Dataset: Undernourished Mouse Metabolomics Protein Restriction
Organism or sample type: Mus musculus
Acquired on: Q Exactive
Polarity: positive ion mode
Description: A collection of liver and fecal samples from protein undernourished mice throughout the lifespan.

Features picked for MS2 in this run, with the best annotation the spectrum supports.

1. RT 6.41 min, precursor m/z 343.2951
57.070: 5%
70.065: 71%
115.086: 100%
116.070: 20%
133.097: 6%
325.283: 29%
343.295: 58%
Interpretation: Tentative: Ornithine-C14:0 (C19H38N2O3, [M+H]+), CCCCCCCCCCCCCC(=O)NC(CCCN)C(=O)O, or a close isomer. Branching and double-bond position are not determined by this spectrum.
Peaks:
70.065: C4H8N+
115.086: C5H11N2O+
116.070: C5H10NO2+
133.097: C5H13N2O2+
343.295: C19H39N2O3+ precursor

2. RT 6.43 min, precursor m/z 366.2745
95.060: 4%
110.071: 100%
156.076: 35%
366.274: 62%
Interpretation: Likely formula C20H35N3O3 ([M+H]+, ion C20H36N3O3+). Class: Carboxylic acids and derivatives.
Ranked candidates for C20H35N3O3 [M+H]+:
14% C14:0 N-Acyl Histidine, CCCCCCCCCCCCCC(=O)NC(Cc1cnc[nH]1)C(=O)O
86% none of these
Peaks:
95.060: C5H7N2+
110.071: C5H8N3+
156.076: C6H10N3O2+
366.274: C20H36N3O3+ precursor

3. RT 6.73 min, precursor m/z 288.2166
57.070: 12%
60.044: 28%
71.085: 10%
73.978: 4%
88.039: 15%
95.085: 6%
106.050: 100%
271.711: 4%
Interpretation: [M+H]+ of C15H29NO4; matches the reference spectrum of CCCCCCCCCCCC(=O)NC(CO)C(=O)O. The spectrum does not place double bonds or branches.
Peaks:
57.070: C4H9+
60.044: C2H6NO+
71.085: C5H11+
88.039: C3H6NO2+
95.085: C7H11+
106.050: C3H8NO3+

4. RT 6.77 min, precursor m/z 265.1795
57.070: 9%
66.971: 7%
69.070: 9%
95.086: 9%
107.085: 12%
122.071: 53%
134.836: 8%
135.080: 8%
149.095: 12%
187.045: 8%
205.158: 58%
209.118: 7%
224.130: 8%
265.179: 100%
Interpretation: The ion is C16H25O3+.
Peaks:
57.070: C4H9+
69.070: C5H9+
95.086: C7H11+
107.085: C8H11+
135.080: C9H11O+
149.095: C10H13O+
205.158: C14H21O+ (loss of C2H4O2)
265.179: C16H25O3+ precursor

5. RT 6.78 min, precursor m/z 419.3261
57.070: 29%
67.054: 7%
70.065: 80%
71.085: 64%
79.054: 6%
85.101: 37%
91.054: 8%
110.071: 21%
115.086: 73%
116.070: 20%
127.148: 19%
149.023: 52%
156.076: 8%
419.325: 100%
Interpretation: Likely formula C25H42N2O3 ([M+H]+, ion C25H43N2O3+).
Peaks:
57.070: C4H9+
67.054: C5H7+
70.065: C4H8N+
71.085: C5H11+
79.054: C6H7+
85.101: C6H13+
91.054: C7H7+
115.086: C5H11N2O+
116.070: C5H10NO2+
127.148: C9H19+
149.023: C8H5O3+
419.325: C25H43N2O3+ precursor

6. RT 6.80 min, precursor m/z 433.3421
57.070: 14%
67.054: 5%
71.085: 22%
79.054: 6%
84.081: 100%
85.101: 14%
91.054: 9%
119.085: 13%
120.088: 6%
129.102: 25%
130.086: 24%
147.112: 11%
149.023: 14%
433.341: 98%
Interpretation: C26H44N2O3, [M+H]+: FA 20:4 amide of lysine or an isomer (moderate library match). Class: N-acyl amide.
Peaks:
57.070: C4H9+
67.054: C5H7+
79.054: C6H7+
84.081: C5H10N+
91.054: C7H7+
119.085: C9H11+
129.102: C6H13N2O+
130.086: C6H12NO2+
147.112: C6H15N2O2+
433.341: C26H45N2O3+ precursor

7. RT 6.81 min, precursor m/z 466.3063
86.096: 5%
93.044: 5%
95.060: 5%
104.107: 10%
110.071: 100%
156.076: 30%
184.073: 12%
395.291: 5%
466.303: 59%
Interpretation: [M+H]+ of *NC(Cc1ncc[nH]1)C(=O)O with * = one 22:6 acyl chain, C28H39N3O3; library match, given at the level the spectrum supports.
Peaks:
93.044: C5H5N2+
95.060: C5H7N2+
110.071: C5H8N3+
156.076: C6H10N3O2+
466.303: C28H40N3O3+ precursor

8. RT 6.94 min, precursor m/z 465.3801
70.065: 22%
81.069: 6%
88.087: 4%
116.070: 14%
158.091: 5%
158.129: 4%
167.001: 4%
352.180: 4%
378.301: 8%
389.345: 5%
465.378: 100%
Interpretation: Likely formula C26H48N4O3 ([M+H]+, ion C26H49N4O3+). Class: Carboxylic acids and derivatives.
Peaks:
70.065: C4H8N+
81.069: C6H9+
88.087: C3H10N3+
116.070: C5H10NO2+
378.301: C26H38N2+•
465.378: C26H49N4O3+ precursor

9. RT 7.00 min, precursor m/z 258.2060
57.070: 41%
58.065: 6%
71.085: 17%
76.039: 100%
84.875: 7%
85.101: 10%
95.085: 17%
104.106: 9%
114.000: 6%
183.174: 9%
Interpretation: Formula C14H27NO3, ion [M+H]+. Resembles N-Lauroylglycine (CCCCCCCCCCCC(=O)NCC(=O)O) but not peak for peak; possibly an isomer. Chain isomers are possible. Belongs to Carboxylic acids and derivatives.
Peaks:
57.070: C4H9+
71.085: C5H11+
76.039: C2H6NO2+
85.101: C6H13+
95.085: C7H11+
183.174: C12H23O+ (loss of C2H5NO2)

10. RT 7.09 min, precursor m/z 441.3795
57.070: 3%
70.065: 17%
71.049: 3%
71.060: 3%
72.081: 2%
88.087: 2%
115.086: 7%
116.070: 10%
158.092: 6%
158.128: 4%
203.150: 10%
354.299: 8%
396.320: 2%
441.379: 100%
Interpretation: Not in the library, but it fragments like C16:0 N-Acyl Arginine (CCCCCCCCCCCCCCCC(=O)NC(CCCNC(=N)N)C(=O)O) offset by +28.0313 = +C2H4. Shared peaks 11, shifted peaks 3. So [M+H]+ of C24H48N4O3. Probably C2H4 more (chain two carbons longer, or two methyls); the site is not known. The formula is firmer than the structure.
Peaks:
57.070: C4H9+
70.065: C4H8N+
71.049: C4H7O+
72.081: C4H10N+
88.087: C3H10N3+
115.086: C5H11N2O+
116.070: C5H10NO2+
158.092: C6H12N3O2+
158.128: C7H16N3O+
203.150: C8H19N4O2+
354.299: C21H40NO3+ (loss of C3H9N3)
396.320: C22H42N3O3+ (loss of C2H7N)
441.379: C24H49N4O3+ precursor

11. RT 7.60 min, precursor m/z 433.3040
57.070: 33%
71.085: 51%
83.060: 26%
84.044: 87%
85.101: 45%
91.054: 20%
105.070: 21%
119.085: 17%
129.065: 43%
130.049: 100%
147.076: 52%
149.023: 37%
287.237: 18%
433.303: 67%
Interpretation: Likely formula C25H40N2O4 ([M+H]+, ion C25H41N2O4+). Class: Carboxylic acids and derivatives.
Peaks:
57.070: C4H9+
71.085: C5H11+
83.060: C4H7N2+
84.044: C4H6NO+
85.101: C6H13+
91.054: C7H7+
105.070: C8H9+
119.085: C9H11+
129.065: C5H9N2O2+
130.049: C5H8NO3+
147.076: C5H11N2O3+
149.023: C8H5O3+
287.237: C20H31O+
433.303: C25H41N2O4+ precursor

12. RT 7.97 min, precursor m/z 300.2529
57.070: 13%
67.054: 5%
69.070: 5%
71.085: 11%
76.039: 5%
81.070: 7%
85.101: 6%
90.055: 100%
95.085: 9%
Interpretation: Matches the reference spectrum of Ala-C14:0. Formula C17H33NO3, ion [M+H]+, structure CCCCCCCCCCCCCC(=O)NC(C)C(=O)O. Chain isomers are possible.
Peaks:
57.070: C4H9+
67.054: C5H7+
69.070: C5H9+
71.085: C5H11+
81.070: C6H9+
85.101: C6H13+
90.055: C3H8NO2+
95.085: C7H11+

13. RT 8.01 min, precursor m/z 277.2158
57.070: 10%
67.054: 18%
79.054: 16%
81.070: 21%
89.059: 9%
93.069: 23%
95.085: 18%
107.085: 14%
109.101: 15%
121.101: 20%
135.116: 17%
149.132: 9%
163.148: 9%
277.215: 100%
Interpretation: [M+H-H2O]+ of C18H30O3. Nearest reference: FA 18:3;O; the fit is partial. Compound class: fatty acid.
Peaks:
57.070: C4H9+
67.054: C5H7+
79.054: C6H7+
81.070: C6H9+
93.069: C7H9+
95.085: C7H11+
107.085: C8H11+
109.101: C8H13+
121.101: C9H13+
135.116: C10H15+
149.132: C11H17+
163.148: C12H19+
277.215: C18H29O2+ precursor

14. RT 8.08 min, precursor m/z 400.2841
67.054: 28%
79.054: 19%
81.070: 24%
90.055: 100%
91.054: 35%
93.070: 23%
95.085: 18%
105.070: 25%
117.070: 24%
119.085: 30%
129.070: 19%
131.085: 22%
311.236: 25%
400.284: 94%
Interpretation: The ion is C25H38NO3+. Class: Carboxylic acids and derivatives.
Peaks:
67.054: C5H7+
79.054: C6H7+
81.070: C6H9+
90.055: C3H8NO2+
91.054: C7H7+
93.070: C7H9+
95.085: C7H11+
105.070: C8H9+
117.070: C9H9+
119.085: C9H11+
129.070: C10H9+
131.085: C10H11+
311.236: C22H31O+ (loss of C3H7NO2)
400.284: C25H38NO3+ precursor

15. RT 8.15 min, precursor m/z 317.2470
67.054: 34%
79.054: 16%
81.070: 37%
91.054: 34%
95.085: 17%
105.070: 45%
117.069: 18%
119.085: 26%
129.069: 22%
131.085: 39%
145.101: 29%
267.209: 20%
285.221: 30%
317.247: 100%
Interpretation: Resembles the [M+H-H2O]+ spectrum of FA 20:4;O (m/z 303.2319); the precursor differs by +CH2. (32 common, 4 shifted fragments) Ion formula C21H33O2+. Reads as one more CH2 (methylated form or homolog). The link is tentative.
Peaks:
67.054: C5H7+
79.054: C6H7+
81.070: C6H9+
91.054: C7H7+
95.085: C7H11+
105.070: C8H9+
117.069: C9H9+
119.085: C9H11+
129.069: C10H9+
131.085: C10H11+
145.101: C11H13+
285.221: C20H29O+ (loss of CH4O)
317.247: C21H33O2+ precursor

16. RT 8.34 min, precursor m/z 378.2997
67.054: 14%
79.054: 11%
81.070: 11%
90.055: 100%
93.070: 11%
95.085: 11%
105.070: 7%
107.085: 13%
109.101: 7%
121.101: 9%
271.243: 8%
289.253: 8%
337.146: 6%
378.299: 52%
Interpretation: The ion is C23H40NO3+. Class: Carboxylic acids and derivatives.
Peaks:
67.054: C5H7+
79.054: C6H7+
81.070: C6H9+
90.055: C3H8NO2+
93.070: C7H9+
95.085: C7H11+
105.070: C8H9+
107.085: C8H11+
109.101: C8H13+
121.101: C9H13+
289.253: C20H33O+ (loss of C3H7NO2)
378.299: C23H40NO3+ precursor

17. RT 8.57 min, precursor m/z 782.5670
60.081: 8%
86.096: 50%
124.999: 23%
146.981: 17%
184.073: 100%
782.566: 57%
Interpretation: The ion is C42H82NNaO8P+. Class: Glycerophospholipids.
Peaks:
60.081: C3H10N+
86.096: C5H12N+
146.981: C2H5NaO4P+
782.566: C42H82NNaO8P+ precursor

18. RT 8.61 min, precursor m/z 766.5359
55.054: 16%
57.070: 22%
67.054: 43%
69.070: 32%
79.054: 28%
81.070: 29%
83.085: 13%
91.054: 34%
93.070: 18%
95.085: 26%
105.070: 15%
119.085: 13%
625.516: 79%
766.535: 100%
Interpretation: [M+H]+ of PE 38:5, C43H76NO8P (rule-based lipid annotation).
Peaks:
55.054: C4H7+
57.070: C4H9+
67.054: C5H7+
69.070: C5H9+
79.054: C6H7+
81.070: C6H9+
83.085: C6H11+
91.054: C7H7+
93.070: C7H9+
95.085: C7H11+
105.070: C8H9+
119.085: C9H11+
766.535: C43H77NO8P+ precursor
